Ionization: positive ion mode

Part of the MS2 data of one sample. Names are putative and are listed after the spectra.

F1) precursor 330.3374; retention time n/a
m=57.0700;h=2 <C4H9+>, m=60.0808;h=6 <C3H10N+>, m=70.0653;h=4 <C4H8N+>, m=85.0287;h=1, m=88.0755;h=1 <C4H10NO+>, m=102.0932;h=1, m=104.1073;h=1 <C5H14NO+>, m=106.0864;h=1 <C4H12NO2+>, m=111.0408;h=1, m=111.9572;h=1, m=139.0583;h=1, m=179.9623;h=1, m=208.9759;h=1, m=215.0650;h=1, m=226.2520;h=1 <C15H32N+>, m=274.2746;h=1 <C16H36NO2+ (loss of C4H8)>, m=284.3523;h=1, m=312.1243;h=1, m=312.3264;h=3 <C20H42NO+ (loss of H2O)>, m=330.3369;h=100 <precursor>
F2) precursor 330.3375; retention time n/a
m=57.0697;h=3 <C4H9+>, m=71.0854;h=2 <C5H11+>, m=88.0754;h=5, m=106.0857;h=3, m=120.9822;h=1, m=174.8598;h=1, m=259.1171;h=1, m=272.8800;h=2, m=284.1632;h=2, m=286.3102;h=1 <C18H40NO+ (loss of C2H4O)>, m=312.3258;h=3 <C20H42NO+ (loss of H2O)>, m=330.3366;h=100 <precursor>
F3) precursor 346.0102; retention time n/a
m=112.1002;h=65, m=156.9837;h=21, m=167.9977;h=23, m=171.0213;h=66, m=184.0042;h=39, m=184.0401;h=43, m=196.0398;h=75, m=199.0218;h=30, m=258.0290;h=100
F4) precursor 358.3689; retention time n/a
m=57.0698;h=3 <C4H9+>, m=71.0850;h=1 <C5H11+>, m=88.0760;h=4, m=103.0550;h=2, m=106.0860;h=5, m=322.1109;h=3, m=340.3584;h=9 <C22H46NO+ (loss of H2O)>, m=340.3933;h=3, m=358.3685;h=100 <precursor>
F5) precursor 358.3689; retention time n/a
m=57.0699;h=3 <C4H9+>, m=75.0435;h=1 <C3H7O2+>, m=88.0754;h=1, m=106.0860;h=4, m=120.0415;h=1, m=150.0636;h=2, m=191.9826;h=1, m=192.9942;h=1, m=293.8655;h=1, m=340.3566;h=6 <C22H46NO+ (loss of H2O)>, m=358.3684;h=100 <precursor>
F6) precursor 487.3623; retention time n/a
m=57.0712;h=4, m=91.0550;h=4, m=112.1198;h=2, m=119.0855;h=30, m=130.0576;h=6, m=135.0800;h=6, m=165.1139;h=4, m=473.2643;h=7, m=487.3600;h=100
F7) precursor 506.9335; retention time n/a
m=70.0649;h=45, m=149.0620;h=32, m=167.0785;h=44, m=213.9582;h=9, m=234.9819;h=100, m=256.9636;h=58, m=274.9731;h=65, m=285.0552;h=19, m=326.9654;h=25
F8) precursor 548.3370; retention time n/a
m=60.0809;h=3, m=86.0963;h=13 <C5H12N+>, m=125.0001;h=6 <C2H6O4P+>, m=184.0734;h=100 <C5H15NO4P+>, m=480.4323;h=5
F9) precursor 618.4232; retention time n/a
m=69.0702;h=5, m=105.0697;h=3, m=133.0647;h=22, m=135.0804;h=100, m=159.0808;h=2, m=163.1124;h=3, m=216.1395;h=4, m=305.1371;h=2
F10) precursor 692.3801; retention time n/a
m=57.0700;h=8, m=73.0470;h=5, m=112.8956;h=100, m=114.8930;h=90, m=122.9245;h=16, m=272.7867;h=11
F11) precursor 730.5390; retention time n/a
m=60.0807;h=4, m=86.0963;h=17 <C5H12N+>, m=124.9995;h=7 <C2H6O4P+>, m=184.0732;h=100 <C5H15NO4P+>
F12) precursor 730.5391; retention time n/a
m=60.0808;h=4, m=86.0964;h=21 <C5H12N+>, m=124.9999;h=8 <C2H6O4P+>, m=184.0735;h=100 <C5H15NO4P+>, m=185.0771;h=2
F13) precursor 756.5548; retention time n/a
m=60.0807;h=5 <C3H10N+>, m=71.0728;h=2, m=86.0963;h=23 <C5H12N+>, m=124.9996;h=10 <C2H6O4P+>, m=184.0732;h=100 <C5H15NO4P+>
F14) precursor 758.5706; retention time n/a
m=60.0807;h=9 <C3H10N+>, m=86.0964;h=22 <C5H12N+>, m=104.1070;h=3, m=124.9999;h=7 <C2H6O4P+>, m=184.0733;h=100 <C5H15NO4P+>, m=758.5675;h=2 <precursor>
F15) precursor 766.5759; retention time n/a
m=60.0808;h=6 <C3H10N+>, m=71.0729;h=2, m=86.0964;h=24 <C5H12N+>, m=104.1072;h=2, m=124.9999;h=9 <C2H6O4P+>, m=184.0737;h=100 <C5H15NO4P+>
F16) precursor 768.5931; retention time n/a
m=60.0808;h=12 <C3H10N+>, m=71.0726;h=3, m=86.0965;h=13 <C5H12N+>, m=124.9998;h=2, m=184.0732;h=100 <C5H15NO4P+>, m=185.0762;h=3
F17) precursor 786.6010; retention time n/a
m=60.0807;h=7 <C3H10N+>, m=71.0729;h=3, m=86.0965;h=24 <C5H12N+>, m=124.9999;h=12 <C2H6O4P+>, m=184.0735;h=100 <C5H15NO4P+>, m=185.0771;h=2
F18) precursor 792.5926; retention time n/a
m=60.0806;h=7 <C3H10N+>, m=71.0728;h=2, m=86.0963;h=23 <C5H12N+>, m=104.1068;h=3, m=124.9997;h=11 <C2H6O4P+>, m=184.0732;h=100 <C5H15NO4P+>, m=185.0761;h=2
F19) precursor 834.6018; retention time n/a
m=60.0807;h=7 <C3H10N+>, m=71.0728;h=2, m=86.0963;h=21 <C5H12N+>, m=104.1067;h=3, m=124.9999;h=12 <C2H6O4P+>, m=184.0734;h=100 <C5H15NO4P+>
F20) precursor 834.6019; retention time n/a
m=60.0806;h=7 <C3H10N+>, m=86.0963;h=32 <C5H12N+>, m=104.1067;h=3, m=124.9997;h=8 <C2H6O4P+>, m=184.0733;h=100 <C5H15NO4P+>
F21) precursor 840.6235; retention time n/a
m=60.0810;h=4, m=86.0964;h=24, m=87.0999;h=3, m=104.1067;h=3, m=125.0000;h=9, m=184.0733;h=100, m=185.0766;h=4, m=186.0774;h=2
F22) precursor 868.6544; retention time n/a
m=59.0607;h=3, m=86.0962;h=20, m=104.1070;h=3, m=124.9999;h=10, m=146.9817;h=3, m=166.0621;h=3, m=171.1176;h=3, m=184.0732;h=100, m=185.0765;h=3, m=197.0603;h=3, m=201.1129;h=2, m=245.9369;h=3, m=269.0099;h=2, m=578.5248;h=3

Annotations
F1 (330.3374): The ion is C20H44NO2+.
Candidates, with the chance of each: 2-[hexadecyl(2-hydroxyethyl)amino]ethanol, CCCCCCCCCCCCCCCCN(CCO)CCO as [M+H]+ (0.42); ethyl stearate, CCCCCCCCCCCCCCCCCC(=O)OCC as [M+NH4]+ (0.07); dodecyl octanoate, CCCCCCCCCCCCOC(=O)CCCCCCC as [M+NH4]+ (0.04); Decyl decanoate, CCCCCCCCCCOC(=O)CCCCCCCCC as [M+NH4]+ (0.04); something else (0.43)
F2 (330.3375): The ion is C20H44NO2+.
F3 (346.0102): No confident match or formula.
F4 (358.3689): The ion is C22H48NO2+.
F5 (358.3689): The ion is C22H48NO2+.
F6 (487.3623): No annotation.
F7 (506.9335): Unassigned.
F8 (548.3370): The ion is C27H51NO8P+.
F9 (618.4232): Not annotated.
F10 (692.3801): Not annotated.
F11 (730.5390): Level 3: PC 32:2 | C40H76NO8P | [M+H]+.
F12 (730.5391): Lipid: PC 32:2 (C40H76NO8P, [M+H]+).
F13 (756.5548): phosphatidylcholine; PC 34:3; C42H78NO8P; [M+H]+.
F14 (758.5706): [M+H]+ of PC 34:2, C42H80NO8P (rule-based lipid annotation). Only the total of carbons and double bonds is known.
F15 (766.5759): Lipid: PC O-36:5 (C44H80NO7P, [M+H]+).
F16 (768.5931): ether phosphatidylcholine; PC O-36:4; C44H82NO7P; [M+H]+. Sum composition; the individual chains are not resolved.
F17 (786.6010): Level 3: PC 36:2 | C44H84NO8P | [M+H]+.
F18 (792.5926): Lipid: PC O-38:6 (C46H82NO7P, [M+H]+).
F19 (834.6018): phosphatidylcholine; PC 40:6; C48H84NO8P; [M+H]+.
F20 (834.6019): Lipid: PC 40:6 (C48H84NO8P, [M+H]+). Sum composition; the individual chains are not resolved.
F21 (840.6235): No confident match or formula.
F22 (868.6544): Not annotated.
